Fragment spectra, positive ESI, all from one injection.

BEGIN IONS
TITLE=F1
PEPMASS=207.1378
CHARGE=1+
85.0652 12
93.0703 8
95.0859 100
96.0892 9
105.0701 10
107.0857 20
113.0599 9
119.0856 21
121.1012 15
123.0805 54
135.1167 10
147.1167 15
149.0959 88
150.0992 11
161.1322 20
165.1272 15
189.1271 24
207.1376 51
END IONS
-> Ion formula C13H19O2+; adduct and structure open. Elutes at 120 s.
Peak assignments: 207.1376 = C13H19O2+ precursor; 189.1271 = C13H17O+; 165.1272 = C11H17O+; 161.1322 = C12H17+; 147.1167 = C11H15+; 135.1167 = C10H15+; 119.0856 = C9H11+; 113.0599 = C6H9O2+; 107.0857 = C8H11+; 105.0701 = C8H9+; 95.0859 = C7H11+; 93.0703 = C7H9+; 85.0652 = C5H9O+

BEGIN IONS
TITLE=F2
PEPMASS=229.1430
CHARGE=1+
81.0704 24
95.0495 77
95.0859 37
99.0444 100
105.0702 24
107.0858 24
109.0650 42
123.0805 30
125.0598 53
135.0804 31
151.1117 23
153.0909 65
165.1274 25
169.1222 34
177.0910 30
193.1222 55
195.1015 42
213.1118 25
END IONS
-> Ion C12H21O4+, likely [M+H]+ of C12H20O4; structure open. Elutes at 121 s.
Peak assignments: 213.1118 = C11H17O4+; 195.1015 = C11H15O3+; 193.1222 = C12H17O2+; 177.0910 = C11H13O2+; 169.1222 = C10H17O2+; 165.1274 = C11H17O+; 151.1117 = C10H15O+; 125.0598 = C7H9O2+; 109.0650 = C7H9O+; 107.0858 = C8H11+; 105.0702 = C8H9+; 99.0444 = C5H7O2+; 95.0859 = C7H11+; 95.0495 = C6H7O+; 81.0704 = C6H9+

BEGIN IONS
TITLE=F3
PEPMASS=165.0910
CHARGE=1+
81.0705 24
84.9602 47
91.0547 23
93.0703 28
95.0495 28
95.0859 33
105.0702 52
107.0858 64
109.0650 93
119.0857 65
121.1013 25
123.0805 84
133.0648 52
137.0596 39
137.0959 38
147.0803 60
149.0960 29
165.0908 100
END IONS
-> Ion formula C10H13O2+; adduct and structure open. Elutes at 121 s.
Peak assignments: 165.0908 = C10H13O2+ precursor; 147.0803 = C10H11O+; 137.0959 = C9H13O+; 137.0596 = C8H9O2+; 133.0648 = C9H9O+; 119.0857 = C9H11+; 109.0650 = C7H9O+; 107.0858 = C8H11+; 105.0702 = C8H9+; 95.0859 = C7H11+; 95.0495 = C6H7O+; 93.0703 = C7H9+; 91.0547 = C7H7+; 81.0705 = C6H9+

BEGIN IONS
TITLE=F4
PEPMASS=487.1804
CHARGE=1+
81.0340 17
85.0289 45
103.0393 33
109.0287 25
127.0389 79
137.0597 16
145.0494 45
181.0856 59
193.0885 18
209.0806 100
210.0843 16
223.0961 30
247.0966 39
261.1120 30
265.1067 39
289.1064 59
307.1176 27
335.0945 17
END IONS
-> Ion formula C22H31O12+; adduct and structure open. Elutes at 122 s.
Peak assignments: 307.1176 = C16H19O6+; 289.1064 = C16H17O5+; 265.1067 = C14H17O5+; 261.1120 = C15H17O4+; 247.0966 = C14H15O4+; 223.0961 = C12H15O4+; 209.0806 = C11H13O4+; 181.0856 = C10H13O3+; 145.0494 = C6H9O4+; 137.0597 = C8H9O2+; 127.0389 = C6H7O3+; 109.0287 = C6H5O2+; 103.0393 = C4H7O3+; 85.0289 = C4H5O2+; 81.0340 = C5H5O+

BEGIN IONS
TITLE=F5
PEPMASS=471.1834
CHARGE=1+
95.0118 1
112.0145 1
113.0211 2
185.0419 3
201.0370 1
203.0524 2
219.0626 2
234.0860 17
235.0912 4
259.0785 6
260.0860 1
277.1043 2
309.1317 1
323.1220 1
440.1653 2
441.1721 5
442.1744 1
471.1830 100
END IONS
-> Ion C20H32NaO11+, likely [M+Na]+ of C20H32O11; structure open. Elutes at 123 s.
Peak assignments: 471.1830 = C20H32NaO11+ precursor; 441.1721 = C19H30NaO10+; 440.1653 = C19H29NaO10+•; 309.1317 = C14H22NaO6+; 277.1043 = C13H18NaO5+; 259.0785 = C9H16NaO7+; 234.0860 = C11H15NaO4+•; 219.0626 = C10H12NaO4+; 203.0524 = C6H12NaO6+; 201.0370 = C6H10NaO6+; 185.0419 = C6H10NaO5+; 113.0211 = C3H6NaO3+; 95.0118 = C5H3O2+
Structure candidates for C20H32O11 [M+Na]+, most likely first: COc1cc(CCCO)cc(OC)c1OC(CO)COC1OC(CO)C(O)C(O)C1O (in silico), p=0.19; COc1cc(OC(CO)COC2OC(CO)C(O)C(O)C2O)c(OC)cc1CCCO, p=0.13; not listed, p=0.68

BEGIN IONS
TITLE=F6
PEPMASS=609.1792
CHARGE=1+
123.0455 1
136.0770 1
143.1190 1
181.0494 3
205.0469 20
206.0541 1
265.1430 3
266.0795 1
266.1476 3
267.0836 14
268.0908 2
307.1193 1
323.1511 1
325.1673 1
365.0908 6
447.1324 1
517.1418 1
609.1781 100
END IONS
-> Ion C26H34NaO15+, likely [M+Na]+ of C26H34O15; structure open. Elutes at 123 s.
Peak assignments: 609.1781 = C26H34NaO15+ precursor; 365.0908 = C10H21O14+; 267.0836 = C11H16NaO6+; 265.1430 = C15H21O4+; 205.0469 = C9H10NaO4+; 181.0494 = C9H9O4+
Structure candidates for C26H34O15 [M+Na]+, most likely first: COc1cc(C(=O)OCC2OC(OC(CO)C(O)c3cc(OC)c(O)c(OC)c3)C(O)C(O)C2O)cc(OC)c1O, p=0.31; COc1cc(C(=O)OCC2OC(Oc3c(OC)cc(C(O)C(O)CO)cc3OC)C(O)C(O)C2O)cc(OC)c1O (in silico), p=0.11; not listed, p=0.58

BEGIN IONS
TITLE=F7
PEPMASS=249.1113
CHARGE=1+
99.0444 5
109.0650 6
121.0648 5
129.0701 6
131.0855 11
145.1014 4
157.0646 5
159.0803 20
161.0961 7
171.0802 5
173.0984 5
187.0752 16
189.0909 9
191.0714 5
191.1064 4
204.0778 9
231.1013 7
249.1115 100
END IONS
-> Ion formula C14H17O4+; adduct and structure open. Elutes at 123 s.
Peak assignments: 249.1115 = C14H17O4+ precursor; 231.1013 = C14H15O3+; 204.0778 = C12H12O3+•; 191.1064 = C12H15O2+; 189.0909 = C12H13O2+; 187.0752 = C12H11O2+; 171.0802 = C12H11O+; 161.0961 = C11H13O+; 159.0803 = C11H11O+; 157.0646 = C11H9O+; 145.1014 = C11H13+; 131.0855 = C10H11+; 129.0701 = C10H9+; 121.0648 = C8H9O+; 109.0650 = C7H9O+; 99.0444 = C5H7O2+

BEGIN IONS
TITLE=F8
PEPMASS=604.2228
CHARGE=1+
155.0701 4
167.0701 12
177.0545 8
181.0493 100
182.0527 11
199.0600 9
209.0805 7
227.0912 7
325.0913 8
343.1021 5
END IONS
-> Ion C26H38NO15+, likely [M+NH4]+ of C26H34O15; structure open. Elutes at 123 s.
Peak assignments: 343.1021 = C15H19O9+; 325.0913 = C15H17O8+; 227.0912 = C11H15O5+; 209.0805 = C11H13O4+; 199.0600 = C9H11O5+; 181.0493 = C9H9O4+; 177.0545 = C10H9O3+; 167.0701 = C9H11O3+; 155.0701 = C8H11O3+
Structure candidates for C26H34O15 [M+NH4]+, most likely first: COc1cc(C(=O)OCC2OC(OC(CO)C(O)c3cc(OC)c(O)c(OC)c3)C(O)C(O)C2O)cc(OC)c1O, p=0.45; COc1cc(C(=O)OCC2OC(Oc3c(OC)cc(C(O)C(O)CO)cc3OC)C(O)C(O)C2O)cc(OC)c1O (in silico), p=0.10; not listed, p=0.45

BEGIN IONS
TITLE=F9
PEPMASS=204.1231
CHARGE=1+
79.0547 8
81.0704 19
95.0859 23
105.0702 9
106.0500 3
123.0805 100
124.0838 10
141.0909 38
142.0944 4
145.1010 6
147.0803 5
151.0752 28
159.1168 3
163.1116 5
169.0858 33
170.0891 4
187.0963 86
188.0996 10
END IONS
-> Ion formula C9H18NO4+; adduct and structure open. Elutes at 124 s.
Peak assignments: 187.0963 = C9H15O4+; 169.0858 = C9H13O3+; 151.0752 = C9H11O2+; 141.0909 = C8H13O2+; 105.0702 = C8H9+; 95.0859 = C7H11+; 81.0704 = C6H9+; 79.0547 = C6H7+

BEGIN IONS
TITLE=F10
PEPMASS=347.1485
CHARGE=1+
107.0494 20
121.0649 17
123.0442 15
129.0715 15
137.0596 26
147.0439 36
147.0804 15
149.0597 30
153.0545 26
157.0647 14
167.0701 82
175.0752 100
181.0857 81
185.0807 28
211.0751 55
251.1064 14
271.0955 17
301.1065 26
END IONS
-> Ion formula C19H23O6+; adduct and structure open. Elutes at 124 s.
Peak assignments: 301.1065 = C17H17O5+; 271.0955 = C16H15O4+; 251.1064 = C17H15O2+; 211.0751 = C14H11O2+; 185.0807 = C9H13O4+; 181.0857 = C10H13O3+; 175.0752 = C11H11O2+; 167.0701 = C9H11O3+; 157.0647 = C11H9O+; 153.0545 = C8H9O3+; 149.0597 = C9H9O2+; 147.0804 = C10H11O+; 147.0439 = C9H7O2+; 137.0596 = C8H9O2+; 123.0442 = C7H7O2+; 121.0649 = C8H9O+; 107.0494 = C7H7O+

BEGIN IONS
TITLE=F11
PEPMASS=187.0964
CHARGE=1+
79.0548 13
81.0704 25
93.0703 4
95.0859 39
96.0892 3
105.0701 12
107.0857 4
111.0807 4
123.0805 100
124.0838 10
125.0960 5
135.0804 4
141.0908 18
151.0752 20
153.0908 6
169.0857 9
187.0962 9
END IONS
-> Ion formula C9H15O4+; adduct and structure open. Elutes at 124 s.
Peak assignments: 187.0962 = C9H15O4+ precursor; 169.0857 = C9H13O3+; 151.0752 = C9H11O2+; 141.0908 = C8H13O2+; 111.0807 = C7H11O+; 107.0857 = C8H11+; 105.0701 = C8H9+; 95.0859 = C7H11+; 81.0704 = C6H9+; 79.0548 = C6H7+

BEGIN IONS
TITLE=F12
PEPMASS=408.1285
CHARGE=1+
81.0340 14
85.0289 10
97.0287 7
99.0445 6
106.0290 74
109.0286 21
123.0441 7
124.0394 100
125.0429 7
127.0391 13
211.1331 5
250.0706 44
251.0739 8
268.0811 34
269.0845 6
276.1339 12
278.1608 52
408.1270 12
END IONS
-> Ion C19H22NO9+, likely [M+H]+ of C19H21NO9; structure open. Elutes at 125 s.
Peak assignments: 408.1270 = C19H22NO9+ precursor; 268.0811 = C12H14NO6+; 250.0706 = C12H12NO5+; 127.0391 = C6H7O3+; 124.0394 = C6H6NO2+; 123.0441 = C7H7O2+; 109.0286 = C6H5O2+; 106.0290 = C6H4NO+; 99.0445 = C5H7O2+; 97.0287 = C5H5O2+; 85.0289 = C4H5O2+; 81.0340 = C5H5O+
Structure candidates for C19H21NO9 [M+H]+, most likely first: COc1cc(O)ccc1OC1OC(COC(=O)c2cccnc2)C(O)C(O)C1O (in silico), p=0.07; COc1cc(OC2OC(COC(=O)c3cccnc3)C(O)C(O)C2O)ccc1O (in silico), p=0.03; not listed, p=0.90

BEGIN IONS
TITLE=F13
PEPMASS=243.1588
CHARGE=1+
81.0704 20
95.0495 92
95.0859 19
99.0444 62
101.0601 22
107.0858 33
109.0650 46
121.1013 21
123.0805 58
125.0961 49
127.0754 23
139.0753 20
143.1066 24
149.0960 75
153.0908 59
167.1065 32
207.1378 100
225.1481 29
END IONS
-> Ion C13H23O4+, likely [M+H]+ of C13H22O4; structure open. Elutes at 125 s.
Peak assignments: 225.1481 = C13H21O3+; 207.1378 = C13H19O2+; 167.1065 = C10H15O2+; 143.1066 = C8H15O2+; 139.0753 = C8H11O2+; 127.0754 = C7H11O2+; 109.0650 = C7H9O+; 107.0858 = C8H11+; 101.0601 = C5H9O2+; 99.0444 = C5H7O2+; 95.0859 = C7H11+; 95.0495 = C6H7O+; 81.0704 = C6H9+

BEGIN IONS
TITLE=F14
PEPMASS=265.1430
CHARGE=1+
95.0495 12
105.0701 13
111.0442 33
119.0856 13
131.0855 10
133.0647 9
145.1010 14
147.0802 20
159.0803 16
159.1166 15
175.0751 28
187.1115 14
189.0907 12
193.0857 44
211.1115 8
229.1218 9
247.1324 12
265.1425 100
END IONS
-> Ion formula C15H21O4+; adduct and structure open. Elutes at 125 s.
Peak assignments: 265.1425 = C15H21O4+ precursor; 247.1324 = C15H19O3+; 229.1218 = C15H17O2+; 211.1115 = C15H15O+; 193.0857 = C11H13O3+; 189.0907 = C12H13O2+; 187.1115 = C13H15O+; 175.0751 = C11H11O2+; 159.1166 = C12H15+; 159.0803 = C11H11O+; 147.0802 = C10H11O+; 145.1010 = C11H13+; 133.0647 = C9H9O+; 131.0855 = C10H11+; 119.0856 = C9H11+; 111.0442 = C6H7O2+; 105.0701 = C8H9+; 95.0495 = C6H7O+

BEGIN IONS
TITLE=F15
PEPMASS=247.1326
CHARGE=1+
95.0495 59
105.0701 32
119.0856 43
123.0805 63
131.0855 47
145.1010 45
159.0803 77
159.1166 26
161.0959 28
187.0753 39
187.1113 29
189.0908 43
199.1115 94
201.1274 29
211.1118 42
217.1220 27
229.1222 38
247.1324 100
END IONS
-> Ion formula C15H19O3+; adduct and structure open. Elutes at 126 s.
Peak assignments: 247.1324 = C15H19O3+ precursor; 229.1222 = C15H17O2+; 217.1220 = C14H17O2+; 211.1118 = C15H15O+; 201.1274 = C14H17O+; 199.1115 = C14H15O+; 189.0908 = C12H13O2+; 187.1113 = C13H15O+; 187.0753 = C12H11O2+; 161.0959 = C11H13O+; 159.1166 = C12H15+; 159.0803 = C11H11O+; 145.1010 = C11H13+; 131.0855 = C10H11+; 119.0856 = C9H11+; 105.0701 = C8H9+; 95.0495 = C6H7O+

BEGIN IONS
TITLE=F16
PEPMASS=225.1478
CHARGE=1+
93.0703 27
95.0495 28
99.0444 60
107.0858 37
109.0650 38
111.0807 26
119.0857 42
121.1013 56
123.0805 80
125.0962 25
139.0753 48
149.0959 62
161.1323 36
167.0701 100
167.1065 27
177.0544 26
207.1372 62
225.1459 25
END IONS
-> Ion formula C13H21O3+; adduct and structure open. Elutes at 127 s.
Peak assignments: 225.1459 = C13H21O3+ precursor; 207.1372 = C13H19O2+; 167.1065 = C10H15O2+; 167.0701 = C9H11O3+; 161.1323 = C12H17+; 139.0753 = C8H11O2+; 119.0857 = C9H11+; 111.0807 = C7H11O+; 109.0650 = C7H9O+; 107.0858 = C8H11+; 99.0444 = C5H7O2+; 95.0495 = C6H7O+; 93.0703 = C7H9+

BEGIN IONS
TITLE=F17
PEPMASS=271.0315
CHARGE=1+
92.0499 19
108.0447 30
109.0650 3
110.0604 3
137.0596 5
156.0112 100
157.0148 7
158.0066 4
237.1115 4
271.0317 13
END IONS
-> [M+H]+ of C9H10N4O2S2. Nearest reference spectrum sulfamethizole, Cc1nnc(NS(=O)(=O)c2ccc(N)cc2)s1; the fit is partial, so an isomer is as likely. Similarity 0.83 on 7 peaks. Elutes at 127 s.
Peak assignments: 271.0317 = C9H11N4O2S2+ precursor; 156.0112 = C6H6NO2S+; 108.0447 = C6H6NO+; 92.0499 = C6H6N+

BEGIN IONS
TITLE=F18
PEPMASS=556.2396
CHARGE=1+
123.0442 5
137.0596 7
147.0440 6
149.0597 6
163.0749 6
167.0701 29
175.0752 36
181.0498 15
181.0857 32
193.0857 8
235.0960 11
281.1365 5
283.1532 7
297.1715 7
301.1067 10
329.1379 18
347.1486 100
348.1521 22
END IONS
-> Ion C26H38NO12+, likely [M+NH4]+ of C26H34O12; structure open. Elutes at 127 s.
Peak assignments: 347.1486 = C19H23O6+; 329.1379 = C19H21O5+; 301.1067 = C17H17O5+; 283.1532 = C15H23O5+; 235.0960 = C13H15O4+; 193.0857 = C11H13O3+; 181.0857 = C10H13O3+; 181.0498 = C9H9O4+; 175.0752 = C11H11O2+; 167.0701 = C9H11O3+; 163.0749 = C10H11O2+; 149.0597 = C9H9O2+; 147.0440 = C9H7O2+; 137.0596 = C8H9O2+; 123.0442 = C7H7O2+

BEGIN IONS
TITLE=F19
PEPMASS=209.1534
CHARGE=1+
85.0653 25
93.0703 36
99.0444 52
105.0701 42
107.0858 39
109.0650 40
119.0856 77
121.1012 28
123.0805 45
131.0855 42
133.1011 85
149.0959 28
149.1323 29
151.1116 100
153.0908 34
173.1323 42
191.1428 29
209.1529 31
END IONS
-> Ion formula C13H21O2+; adduct and structure open. Elutes at 128 s.
Peak assignments: 209.1529 = C13H21O2+ precursor; 191.1428 = C13H19O+; 173.1323 = C13H17+; 151.1116 = C10H15O+; 149.1323 = C11H17+; 131.0855 = C10H11+; 119.0856 = C9H11+; 109.0650 = C7H9O+; 107.0858 = C8H11+; 105.0701 = C8H9+; 99.0444 = C5H7O2+; 93.0703 = C7H9+; 85.0653 = C5H9O+

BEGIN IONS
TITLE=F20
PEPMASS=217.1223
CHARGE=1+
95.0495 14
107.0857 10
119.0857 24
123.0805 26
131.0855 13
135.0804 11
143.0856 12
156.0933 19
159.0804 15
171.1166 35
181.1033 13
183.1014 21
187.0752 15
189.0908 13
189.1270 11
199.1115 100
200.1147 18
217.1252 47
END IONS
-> Ion formula C14H17O2+; adduct and structure open. Elutes at 128 s.
Peak assignments: 199.1115 = C14H15O+; 189.1270 = C13H17O+; 189.0908 = C12H13O2+; 187.0752 = C12H11O2+; 171.1166 = C13H15+; 159.0804 = C11H11O+; 156.0933 = C12H12+•; 143.0856 = C11H11+; 131.0855 = C10H11+; 119.0857 = C9H11+; 107.0857 = C8H11+; 95.0495 = C6H7O+

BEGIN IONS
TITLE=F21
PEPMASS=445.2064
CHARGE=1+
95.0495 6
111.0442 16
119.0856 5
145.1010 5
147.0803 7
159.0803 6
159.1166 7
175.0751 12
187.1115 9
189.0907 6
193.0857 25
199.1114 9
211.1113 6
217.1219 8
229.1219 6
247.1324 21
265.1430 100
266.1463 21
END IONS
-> C21H32O10, [M+H]+, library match (level 2). SMILES CC(C=CC1(O)C2(C)COC1(C)CC(OC1OC(CO)C(O)C(O)C1O)C2)=CC(=O)O No standard was run, so an isomer is possible. Elutes at 128 s.
Peak assignments: 265.1430 = C15H21O4+; 247.1324 = C15H19O3+; 229.1219 = C15H17O2+; 217.1219 = C14H17O2+; 211.1113 = C15H15O+; 199.1114 = C14H15O+; 193.0857 = C11H13O3+; 189.0907 = C12H13O2+; 187.1115 = C13H15O+; 175.0751 = C11H11O2+; 159.1166 = C12H15+; 159.0803 = C11H11O+; 147.0803 = C10H11O+; 145.1010 = C11H13+; 119.0856 = C9H11+; 111.0442 = C6H7O2+; 95.0495 = C6H7O+

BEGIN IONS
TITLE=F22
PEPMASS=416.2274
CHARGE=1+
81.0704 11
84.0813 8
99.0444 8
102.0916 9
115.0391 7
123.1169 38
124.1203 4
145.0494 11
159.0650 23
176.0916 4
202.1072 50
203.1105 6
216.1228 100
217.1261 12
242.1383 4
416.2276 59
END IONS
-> Ion C20H34NO8+, likely [M+H]+ of C20H33NO8; structure open. Elutes at 130 s.
Peak assignments: 416.2276 = C20H34NO8+ precursor; 216.1228 = C10H18NO4+; 202.1072 = C9H16NO4+; 176.0916 = C7H14NO4+; 159.0650 = C7H11O4+; 145.0494 = C6H9O4+; 123.1169 = C9H15+; 115.0391 = C5H7O3+; 102.0916 = C5H12NO+; 99.0444 = C5H7O2+; 84.0813 = C5H10N+; 81.0704 = C6H9+

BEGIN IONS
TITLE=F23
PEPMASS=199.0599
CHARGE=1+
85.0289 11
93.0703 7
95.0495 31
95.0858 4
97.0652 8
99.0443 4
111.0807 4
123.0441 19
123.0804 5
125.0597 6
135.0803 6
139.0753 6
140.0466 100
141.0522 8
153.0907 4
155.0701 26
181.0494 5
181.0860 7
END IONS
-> Formula C9H10O5, ion [M+H]+. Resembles Syringic acid (COc1cc(C(=O)O)cc(OC)c1O) but not peak for peak; possibly an isomer. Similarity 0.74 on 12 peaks. Elutes at 131 s.
Peak assignments: 181.0494 = C9H9O4+; 155.0701 = C8H11O3+; 140.0466 = C7H8O3+•; 123.0441 = C7H7O2+; 97.0652 = C6H9O+; 95.0495 = C6H7O+

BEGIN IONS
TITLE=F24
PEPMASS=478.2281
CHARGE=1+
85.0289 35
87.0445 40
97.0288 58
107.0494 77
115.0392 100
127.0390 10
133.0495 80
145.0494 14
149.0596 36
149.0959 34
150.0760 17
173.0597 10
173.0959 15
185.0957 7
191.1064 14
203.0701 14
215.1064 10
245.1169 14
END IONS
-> Level 2: C21H32O11 | [M+NH4]+ | CC(CCc1ccc(O)cc1)OC1OC(COC2OCC(O)(CO)C2O)C(O)C(O)C1O Regioisomers cannot be ruled out by MS2. Elutes at 133 s.
Peak assignments: 245.1169 = C15H17O3+; 215.1064 = C14H15O2+; 203.0701 = C12H11O3+; 191.1064 = C12H15O2+; 185.0957 = C13H13O+; 173.0959 = C12H13O+; 173.0597 = C11H9O2+; 150.0760 = C5H12NO4+; 149.0596 = C9H9O2+; 145.0494 = C6H9O4+; 133.0495 = C5H9O4+; 127.0390 = C6H7O3+; 115.0392 = C5H7O3+; 107.0494 = C7H7O+; 97.0288 = C5H5O2+; 87.0445 = C4H7O2+; 85.0289 = C4H5O2+

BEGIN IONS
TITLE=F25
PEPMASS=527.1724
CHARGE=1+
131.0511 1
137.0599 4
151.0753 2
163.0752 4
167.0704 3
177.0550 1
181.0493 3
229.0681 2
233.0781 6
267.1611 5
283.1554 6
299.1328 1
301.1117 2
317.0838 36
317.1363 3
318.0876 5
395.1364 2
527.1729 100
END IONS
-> Ion C22H32NaO13+, likely [M+Na]+ of C22H32O13; structure open. Elutes at 133 s.
Peak assignments: 527.1729 = C22H32NaO13+ precursor; 317.1363 = C16H22NaO5+; 317.0838 = C11H18NaO9+; 301.1117 = C10H21O10+; 299.1328 = C11H23O9+; 233.0781 = C11H14NaO4+; 229.0681 = C8H14NaO6+; 181.0493 = C9H9O4+; 167.0704 = C9H11O3+; 163.0752 = C10H11O2+; 151.0753 = C9H11O2+; 137.0599 = C8H9O2+
Structure candidates for C22H32O13 [M+Na]+, most likely first: COc1cc(C=CCO)cc(OC)c1OC1OC(COC2OCC(O)(CO)C2O)C(O)C(O)C1O, p=0.18; not listed, p=0.82

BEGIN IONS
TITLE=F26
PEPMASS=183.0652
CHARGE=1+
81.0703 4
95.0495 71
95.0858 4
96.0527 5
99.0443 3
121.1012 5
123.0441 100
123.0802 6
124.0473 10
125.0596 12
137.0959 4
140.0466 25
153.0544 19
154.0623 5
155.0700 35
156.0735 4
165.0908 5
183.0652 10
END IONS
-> Ion C9H11O4+, likely [M+H]+ of C9H10O4; structure open. Elutes at 138 s.
Peak assignments: 183.0652 = C9H11O4+ precursor; 155.0700 = C8H11O3+; 153.0544 = C8H9O3+; 140.0466 = C7H8O3+•; 125.0596 = C7H9O2+; 123.0441 = C7H7O2+; 95.0858 = C7H11+; 95.0495 = C6H7O+
Structure candidates for C9H10O4 [M+H]+, most likely first: Syringaldehyde, COc1cc(C=O)cc(OC)c1O, p=0.29; 5-hydroxy-2,4-dimethoxybenzaldehyde, COc1cc(OC)c(C=O)cc1O, p=0.03; 4-hydroxy-2,5-dimethoxybenzaldehyde, COc1cc(C=O)c(OC)cc1O, p=0.03; not listed, p=0.65

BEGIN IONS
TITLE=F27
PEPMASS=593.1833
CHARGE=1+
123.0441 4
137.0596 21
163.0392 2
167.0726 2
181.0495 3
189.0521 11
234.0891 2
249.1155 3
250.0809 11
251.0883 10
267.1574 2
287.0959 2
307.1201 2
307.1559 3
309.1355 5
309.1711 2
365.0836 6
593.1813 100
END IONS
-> Ion C26H34NaO14+, likely [M+Na]+ of C26H34O14; structure open. Elutes at 138 s.
Peak assignments: 593.1813 = C26H34NaO14+ precursor; 365.0836 = C15H18NaO9+; 287.0959 = C9H19O10+; 267.1574 = C13H24NaO4+; 251.0883 = C11H16NaO5+; 250.0809 = C11H15NaO5+•; 189.0521 = C9H10NaO3+; 181.0495 = C9H9O4+; 163.0392 = C9H7O3+; 137.0596 = C8H9O2+; 123.0441 = C7H7O2+

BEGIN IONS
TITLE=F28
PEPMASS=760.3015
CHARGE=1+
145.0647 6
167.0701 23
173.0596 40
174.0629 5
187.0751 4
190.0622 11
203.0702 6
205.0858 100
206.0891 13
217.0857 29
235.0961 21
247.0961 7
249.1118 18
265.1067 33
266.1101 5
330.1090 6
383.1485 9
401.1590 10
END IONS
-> Level 2: Eleutheroside E | C34H46O18 | [M+NH4]+ | C1(O)C(Oc2c(OC)cc(C3OCC4C(c5cc(OC)c(OC6OC(CO)C(O)C(O)C6O)c(OC)c5)OCC34)cc2OC)OC(CO)C(O)C1O Regioisomers cannot be ruled out by MS2. Elutes at 138 s.
Peak assignments: 401.1590 = C22H25O7+; 383.1485 = C22H23O6+; 265.1067 = C14H17O5+; 247.0961 = C14H15O4+; 235.0961 = C13H15O4+; 217.0857 = C13H13O3+; 205.0858 = C12H13O3+; 203.0702 = C12H11O3+; 190.0622 = C11H10O3+•; 187.0751 = C12H11O2+; 173.0596 = C11H9O2+; 167.0701 = C9H11O3+; 145.0647 = C10H9O+

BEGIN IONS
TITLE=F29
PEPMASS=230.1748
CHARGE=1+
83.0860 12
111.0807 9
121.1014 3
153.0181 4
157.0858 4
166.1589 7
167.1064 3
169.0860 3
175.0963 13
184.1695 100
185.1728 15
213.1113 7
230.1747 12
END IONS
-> Ion C12H24NO3+, likely [M+H]+ of C12H23NO3; structure open. Elutes at 139 s.
Peak assignments: 230.1747 = C12H24NO3+ precursor; 184.1695 = C11H22NO+; 166.1589 = C11H20N+; 157.0858 = C8H13O3+; 111.0807 = C7H11O+; 83.0860 = C6H11+

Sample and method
Listed for the study as a whole: Homo sapiens, environmental samples
Acquired on: Orbitrap (Q-Exactive)
Study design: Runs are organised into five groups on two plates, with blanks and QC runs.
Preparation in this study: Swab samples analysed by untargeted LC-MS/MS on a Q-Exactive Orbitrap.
Material: swab
